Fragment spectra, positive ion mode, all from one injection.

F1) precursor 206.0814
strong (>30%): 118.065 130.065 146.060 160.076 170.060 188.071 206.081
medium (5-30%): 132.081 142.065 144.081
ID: Level 2: Indolelactic acid | C11H11NO3 | [M+H]+ | O=C(O)C(O)Cc1c[nH]c2ccccc12. (Organoheterocyclic compounds > Indoles and derivatives). It comes off at 9.4 min.
Peak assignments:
118.065 = C8H8N+ (piece *c1c[nH]c2ccccc12)
130.065 = C9H8N+ indolylmethyl (quinolinium)
132.081 = C9H10N+ (piece *Cc1c[nH]c2ccccc12)
142.065 = C10H8N+ (CH2O2 + H2O lost)
144.081 = C10H10N+ (CH2O3 lost)
146.060 = C9H8NO+ (C2H4O2 lost)
160.076 = C10H10NO+ (CH2O2 lost)
170.060 = C11H8NO+ (2 H2O lost)
188.071 = C11H10NO2+ (H2O lost)
206.081 = C11H12NO3+ precursor

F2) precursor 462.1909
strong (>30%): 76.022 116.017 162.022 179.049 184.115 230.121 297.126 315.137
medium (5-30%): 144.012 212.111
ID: Ion C19H32N3O8S+, likely [M+H]+ of C19H31N3O8S; structure open. Likely class: Carboxylic acids and derivatives. (p = 0.92). It comes off at 9.5 min.
Ranked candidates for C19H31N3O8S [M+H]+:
0.19 CCCCCC(O)C=C(C=O)NC(CCC(=O)NC(CS)C(=O)NCC(=O)O)C(=O)O
0.81 something else
Peak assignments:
76.022 = C2H6NS+
116.017 = C4H6NOS+
144.012 = C5H6NO2S+
162.022 = C5H8NO3S+
184.115 = C10H18NS+
212.111 = C11H18NOS+
230.121 = C11H20NO2S+
297.126 = C14H21N2O3S+
315.137 = C14H23N2O4S+

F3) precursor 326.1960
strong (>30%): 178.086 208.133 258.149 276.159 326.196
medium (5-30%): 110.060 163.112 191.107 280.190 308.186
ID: Composition C17H28NO5+; not identified further. (p = 0.97). It comes off at 9.5 min.
Peak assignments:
110.060 = C6H8NO+
163.112 = C11H15O+
178.086 = C10H12NO2+
191.107 = C12H15O2+
208.133 = C12H18NO2+
258.149 = C16H20NO2+ (CH8O3 lost)
276.159 = C16H22NO3+ (CH6O2 lost)
280.190 = C16H26NO3+ (CH2O2 lost)
308.186 = C17H26NO4+ (H2O lost)
326.196 = C17H28NO5+ precursor

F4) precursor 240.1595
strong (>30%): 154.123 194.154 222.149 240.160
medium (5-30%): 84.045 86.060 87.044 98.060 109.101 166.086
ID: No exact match. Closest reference: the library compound, O=C(O)CCCNCCCc1ccccc1 ([M+H]+ 222.1489), shifted by +18.0106 (+H2O). That gives C13H22NO3+. The link is tentative. It comes off at 9.4 min.
Peak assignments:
86.060 = C4H8NO+
87.044 = C4H7O2+
98.060 = C5H8NO+
154.123 = C9H16NO+ (C4H6O2 lost)
222.149 = C13H20NO2+ (H2O lost)
240.160 = C13H22NO3+ precursor

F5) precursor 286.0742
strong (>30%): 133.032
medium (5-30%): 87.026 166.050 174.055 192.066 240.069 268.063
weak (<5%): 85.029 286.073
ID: Ion C12H16NO5S+, likely [M+H]+ of C12H15NO5S; structure open. (p = 0.99). It comes off at 9.6 min.
Ranked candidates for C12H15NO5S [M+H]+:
0.17 CSCCC(Nc1cc(C(=O)O)ccc1O)C(=O)O (in silico)
0.03 CSCCC(Nc1c(O)cccc1C(=O)O)C(=O)O (in silico)
0.80 something else
Peak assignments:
85.029 = C4H5O2+
87.026 = C4H7S+
133.032 = C5H9O2S+
166.050 = C8H8NO3+
174.055 = C10H8NO2+
192.066 = C10H10NO3+ (C2H6O2S lost)
240.069 = C11H14NO3S+ (CH2O2 lost)
268.063 = C12H14NO4S+ (H2O lost)
286.073 = C12H16NO5S+ precursor

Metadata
Species: Solanum lycopersicum
MS platform: Q Exactive
Preparation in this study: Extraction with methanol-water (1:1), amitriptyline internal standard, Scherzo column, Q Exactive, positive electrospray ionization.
Run details: method: Scherzo column, positive ESI, Q Exactive; material: Seed; extract: methanol-water (1:1)
Dataset: Tomato Endophyte Positive Mode
MassIVE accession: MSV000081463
